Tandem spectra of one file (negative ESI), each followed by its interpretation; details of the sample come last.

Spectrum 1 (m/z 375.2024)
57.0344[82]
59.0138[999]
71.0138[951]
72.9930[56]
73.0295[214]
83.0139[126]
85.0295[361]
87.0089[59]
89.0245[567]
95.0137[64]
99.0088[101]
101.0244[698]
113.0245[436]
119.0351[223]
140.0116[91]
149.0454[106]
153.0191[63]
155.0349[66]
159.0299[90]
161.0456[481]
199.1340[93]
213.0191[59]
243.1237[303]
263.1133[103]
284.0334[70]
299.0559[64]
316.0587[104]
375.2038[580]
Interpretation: The ion is C18H31O8-. Confidence 1.00. CE 27.5.
Peak formulas, by exact mass: m/z 375.2038 C18H31O8- (precursor) | m/z 243.1237 C12H19O5- | m/z 199.1340 C11H19O3- | m/z 161.0456 C6H9O5- | m/z 159.0299 C6H7O5- | m/z 155.0349 C7H7O4- | m/z 153.0191 C7H5O4- | m/z 149.0454 C5H9O5- | m/z 119.0351 C4H7O4- | m/z 113.0245 C5H5O3- | m/z 101.0244 C4H5O3- | m/z 99.0088 C4H3O3- | m/z 95.0137 C5H3O2- | m/z 89.0245 C3H5O3- | m/z 87.0089 C3H3O3- | m/z 85.0295 C4H5O2- | m/z 83.0139 C4H3O2- | m/z 73.0295 C3H5O2- | m/z 72.9930 C2HO3- | m/z 71.0138 C3H3O2- | m/z 59.0138 C2H3O2- | m/z 57.0344 C3H5O-

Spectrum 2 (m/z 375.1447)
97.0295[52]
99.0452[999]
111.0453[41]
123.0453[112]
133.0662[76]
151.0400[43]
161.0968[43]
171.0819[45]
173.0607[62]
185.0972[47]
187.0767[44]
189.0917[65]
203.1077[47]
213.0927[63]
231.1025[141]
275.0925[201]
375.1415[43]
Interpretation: The ion is C20H23O7-. Confidence 1.00. CE 27.5.
Peak formulas, by exact mass: m/z 275.0925 C15H15O5- | m/z 231.1025 C14H15O3- | m/z 213.0927 C14H13O2- | m/z 203.1077 C13H15O2- | m/z 189.0917 C12H13O2- | m/z 187.0767 C12H11O2- | m/z 185.0972 C13H13O- | m/z 173.0607 C11H9O2- | m/z 171.0819 C12H11O- | m/z 161.0968 C11H13O- | m/z 151.0400 C8H7O3- | m/z 133.0662 C9H9O- | m/z 123.0453 C7H7O2- | m/z 111.0453 C6H7O2- | m/z 99.0452 C5H7O2- | m/z 97.0295 C5H5O2-

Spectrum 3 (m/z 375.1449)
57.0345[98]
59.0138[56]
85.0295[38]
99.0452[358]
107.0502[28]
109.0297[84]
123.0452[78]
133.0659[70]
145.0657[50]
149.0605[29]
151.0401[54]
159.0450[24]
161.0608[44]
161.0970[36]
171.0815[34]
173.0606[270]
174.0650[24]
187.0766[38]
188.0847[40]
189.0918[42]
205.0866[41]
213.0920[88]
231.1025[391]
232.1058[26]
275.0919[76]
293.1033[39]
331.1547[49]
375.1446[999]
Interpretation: C20H23O7-; most likely C20H24O7 as [M-H]-. No structure assigned. Confidence 0.98. CE 27.5.
Candidates for C20H24O7 [M-H]-, with the chance of each: C=C1C(=O)CC2OC2(C)CC2OC(=O)C(=C)C2C(O)C1OC(=O)C(C)=CC 8% | C=C1C(=O)OC2C=C(C)C(=O)C3OC3C(C)(O)CC(OC(=O)C(C)=CC)C12 3% | C=C1CC(=O)C2OC2(C)CC2OC(=O)C(=C)C2C(O)C1OC(=O)C(C)=CC 3% | something else 86%
Peak formulas, by exact mass: m/z 375.1446 C20H23O7- (precursor) | m/z 293.1033 C15H17O6- | m/z 231.1025 C14H15O3- | m/z 213.0920 C14H13O2- | m/z 189.0918 C12H13O2- | m/z 188.0847 C12H12O2-• | m/z 187.0766 C12H11O2- | m/z 173.0606 C11H9O2- | m/z 171.0815 C12H11O- | m/z 161.0970 C11H13O- | m/z 161.0608 C10H9O2- | m/z 159.0450 C10H7O2- | m/z 151.0401 C8H7O3- | m/z 149.0605 C9H9O2- | m/z 145.0657 C10H9O- | m/z 133.0659 C9H9O- | m/z 123.0452 C7H7O2- | m/z 109.0297 C6H5O2- | m/z 107.0502 C7H7O- | m/z 99.0452 C5H7O2- | m/z 85.0295 C4H5O2- | m/z 59.0138 C2H3O2- | m/z 57.0345 C3H5O-

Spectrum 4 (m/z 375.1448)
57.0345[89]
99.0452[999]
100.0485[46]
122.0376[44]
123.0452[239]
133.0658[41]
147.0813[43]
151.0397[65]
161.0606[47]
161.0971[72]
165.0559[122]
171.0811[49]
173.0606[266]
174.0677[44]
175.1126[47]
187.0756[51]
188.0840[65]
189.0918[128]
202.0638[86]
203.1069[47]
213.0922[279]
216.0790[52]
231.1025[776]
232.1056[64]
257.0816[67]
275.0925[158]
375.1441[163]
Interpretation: C20H23O7-; most likely C20H24O7 as [M-H]-. No structure assigned. Confidence 0.98. CE 27.5.
Candidates for C20H24O7 [M-H]-, with the chance of each: C=C1C(=O)CC2OC2(C)CC2OC(=O)C(=C)C2C(O)C1OC(=O)C(C)=CC 8% | C=C1C(=O)OC2C=C(C)C(=O)C3OC3C(C)(O)CC(OC(=O)C(C)=CC)C12 3% | C=C1CC(=O)C2OC2(C)CC2OC(=O)C(=C)C2C(O)C1OC(=O)C(C)=CC 3% | something else 86%
Peak formulas, by exact mass: m/z 375.1441 C20H23O7- (precursor) | m/z 275.0925 C15H15O5- | m/z 231.1025 C14H15O3- | m/z 213.0922 C14H13O2- | m/z 189.0918 C12H13O2- | m/z 175.1126 C12H15O- | m/z 173.0606 C11H9O2- | m/z 165.0559 C9H9O3- | m/z 161.0971 C11H13O- | m/z 161.0606 C10H9O2- | m/z 151.0397 C8H7O3- | m/z 147.0813 C10H11O- | m/z 133.0658 C9H9O- | m/z 123.0452 C7H7O2- | m/z 99.0452 C5H7O2- | m/z 57.0345 C3H5O-

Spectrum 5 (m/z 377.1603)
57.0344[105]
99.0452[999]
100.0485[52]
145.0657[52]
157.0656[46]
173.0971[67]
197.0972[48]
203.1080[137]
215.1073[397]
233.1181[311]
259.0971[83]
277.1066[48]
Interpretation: C20H25O7-; most likely C20H26O7 as [M-H]-. No structure assigned. Confidence 0.98. CE 27.5.
Peak formulas, by exact mass: m/z 233.1181 C14H17O3- | m/z 203.1080 C13H15O2- | m/z 197.0972 C14H13O- | m/z 173.0971 C12H13O- | m/z 157.0656 C11H9O- | m/z 145.0657 C10H9O- | m/z 99.0452 C5H7O2- | m/z 57.0344 C3H5O-

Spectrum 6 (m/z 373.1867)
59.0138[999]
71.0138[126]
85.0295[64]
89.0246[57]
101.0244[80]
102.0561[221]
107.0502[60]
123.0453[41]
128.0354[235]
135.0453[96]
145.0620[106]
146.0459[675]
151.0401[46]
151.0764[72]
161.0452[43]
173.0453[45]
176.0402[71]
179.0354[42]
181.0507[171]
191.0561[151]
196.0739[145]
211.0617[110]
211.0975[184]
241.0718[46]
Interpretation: C18H29O8-; most likely C18H30O8 as [M-H]-. No structure assigned. Confidence 0.98. CE 27.5.
Peak formulas, by exact mass: m/z 241.0718 C11H13O6- | m/z 211.0975 C11H15O4- | m/z 211.0617 C10H11O5- | m/z 196.0739 C10H12O4-• | m/z 191.0561 C7H11O6- | m/z 181.0507 C9H9O4- | m/z 179.0354 C9H7O4- | m/z 173.0453 C7H9O5- | m/z 161.0452 C6H9O5- | m/z 151.0764 C9H11O2- | m/z 151.0401 C8H7O3- | m/z 135.0453 C8H7O2- | m/z 123.0453 C7H7O2- | m/z 107.0502 C7H7O- | m/z 101.0244 C4H5O3- | m/z 89.0246 C3H5O3- | m/z 85.0295 C4H5O2- | m/z 71.0138 C3H3O2- | m/z 59.0138 C2H3O2-

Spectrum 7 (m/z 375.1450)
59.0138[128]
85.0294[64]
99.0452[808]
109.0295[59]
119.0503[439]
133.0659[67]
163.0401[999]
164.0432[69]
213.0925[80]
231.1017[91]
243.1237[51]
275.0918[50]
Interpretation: C20H23O7-; most likely C20H24O7 as [M-H]-. No structure assigned. Confidence 0.98. CE 27.5.
Candidates for C20H24O7 [M-H]-, with the chance of each: C=C1CC(=O)C2OC2(C)CC2OC(=O)C(=C)C2C(O)C1OC(=O)C(C)=CC 8% | C=C1C(=O)CC2OC2(C)CC2OC(=O)C(=C)C2C(O)C1OC(=O)C(C)=CC 7% | C=C1C(=O)OC2C=C(C)C(=O)C3OC3C(C)(O)CC(OC(=O)C(C)=CC)C12 5% | Tifruticin, desoxy-3-dehydro-15-hydroxy, C=C1C(=O)OC2C=C(CO)C(=O)C=CC(C)(O)CC(OC(=O)C(C)=CC)C12 4% | something else 76%
Peak formulas, by exact mass: m/z 243.1237 C12H19O5- | m/z 213.0925 C14H13O2- | m/z 163.0401 C9H7O3- | m/z 133.0659 C9H9O- | m/z 119.0503 C8H7O- | m/z 109.0295 C6H5O2- | m/z 99.0452 C5H7O2- | m/z 85.0294 C4H5O2- | m/z 59.0138 C2H3O2-

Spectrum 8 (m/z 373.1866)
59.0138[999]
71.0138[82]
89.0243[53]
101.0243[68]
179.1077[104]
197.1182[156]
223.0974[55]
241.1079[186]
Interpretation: C18H29O8-; most likely C18H30O8 as [M-H]-. No structure assigned. Confidence 0.92. CE 27.5.
Peak formulas, by exact mass: m/z 241.1079 C12H17O5- | m/z 223.0974 C12H15O4- | m/z 197.1182 C11H17O3- | m/z 179.1077 C11H15O2- | m/z 101.0243 C4H5O3- | m/z 89.0243 C3H5O3- | m/z 71.0138 C3H3O2- | m/z 59.0138 C2H3O2-

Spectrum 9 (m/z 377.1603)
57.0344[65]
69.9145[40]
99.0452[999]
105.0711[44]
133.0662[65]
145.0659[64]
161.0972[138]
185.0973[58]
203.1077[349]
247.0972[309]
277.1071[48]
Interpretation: C20H25O7-; most likely C20H26O7 as [M-H]-. No structure assigned. Confidence 0.95. CE 27.5.
Peak formulas, by exact mass: m/z 203.1077 C13H15O2- | m/z 185.0973 C13H13O- | m/z 161.0972 C11H13O- | m/z 145.0659 C10H9O- | m/z 133.0662 C9H9O- | m/z 105.0711 C8H9- | m/z 99.0452 C5H7O2- | m/z 57.0344 C3H5O-

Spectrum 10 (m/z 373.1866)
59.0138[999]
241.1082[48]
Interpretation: C18H29O8-; most likely C18H30O8 as [M-H]-. No structure assigned. Confidence 0.94. CE 27.5.
Peak formulas, by exact mass: m/z 241.1082 C12H17O5- | m/z 59.0138 C2H3O2-

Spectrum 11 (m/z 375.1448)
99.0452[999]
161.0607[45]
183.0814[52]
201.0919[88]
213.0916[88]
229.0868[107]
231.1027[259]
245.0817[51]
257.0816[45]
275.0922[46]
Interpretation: C20H23O7-; most likely C20H24O7 as [M-H]-. No structure assigned. Confidence 0.99. CE 27.5.
Candidates for C20H24O7 [M-H]-, with the chance of each: C=C1C(=O)CC2OC2(C)CC2OC(=O)C(=C)C2C(O)C1OC(=O)C(C)=CC 22% | C=C1CC(=O)C2OC2(C)CC2OC(=O)C(=C)C2C(O)C1OC(=O)C(C)=CC 10% | C=C1C(=O)OC2C=C(CO)CCC=C(C=O)C(O)C(OC(=O)C(C)=CC)C12 7% | Euparotin, C=C1C(=O)OC2C1C(OC(=O)C(C)=CC)CC1(CO1)C1C(O)C=C(C)C21O 7% | 1,2-Anhydridoniveusin, C=C1C(=O)OC2C=C(CO)C3(O)C=CC(C)(CC(OC(=O)C(C)=CC)C12)O3 3% | something else 51%
Peak formulas, by exact mass: m/z 231.1027 C14H15O3- | m/z 229.0868 C14H13O3- | m/z 201.0919 C13H13O2- | m/z 183.0814 C13H11O- | m/z 161.0607 C10H9O2- | m/z 99.0452 C5H7O2-

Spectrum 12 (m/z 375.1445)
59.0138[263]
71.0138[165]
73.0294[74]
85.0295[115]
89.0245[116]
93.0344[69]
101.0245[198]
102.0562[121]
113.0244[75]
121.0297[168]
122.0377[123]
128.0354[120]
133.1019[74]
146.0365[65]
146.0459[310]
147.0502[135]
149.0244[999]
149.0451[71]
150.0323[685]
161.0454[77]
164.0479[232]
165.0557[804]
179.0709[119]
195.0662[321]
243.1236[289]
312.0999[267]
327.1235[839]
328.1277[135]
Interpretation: C20H23O7-; most likely C20H24O7 as [M-H]-. No structure assigned. Confidence 0.96. CE 27.5.
Candidates for C20H24O7 [M-H]-, with the chance of each: COc1cc(C(O)C(CO)Oc2ccc(C=CCO)cc2OC)ccc1O 52% | COc1cc(C=CCO)ccc1Oc1ccc(C(O)C(O)CO)cc1OC 5% | COc1cc(C(O)C(CO)Oc2cccc(OC)c2C=CCO)ccc1O 5% | something else 38%
Peak formulas, by exact mass: m/z 243.1236 C12H19O5- | m/z 195.0662 C10H11O4- | m/z 179.0709 C10H11O3- | m/z 165.0557 C9H9O3- | m/z 164.0479 C9H8O3-• | m/z 161.0454 C6H9O5- | m/z 150.0323 C8H6O3-• | m/z 149.0451 C5H9O5- | m/z 149.0244 C8H5O3- | m/z 133.1019 C10H13- | m/z 122.0377 C7H6O2-• | m/z 121.0297 C7H5O2- | m/z 113.0244 C5H5O3- | m/z 101.0245 C4H5O3- | m/z 93.0344 C6H5O- | m/z 89.0245 C3H5O3- | m/z 85.0295 C4H5O2- | m/z 73.0294 C3H5O2- | m/z 71.0138 C3H3O2- | m/z 59.0138 C2H3O2-

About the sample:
Study organism: Helianthus annuus
Mass spectrometer: Q Exactive
Dataset: Reference metabolome of Helianthus annuus, several tissues, redundant spectra removed
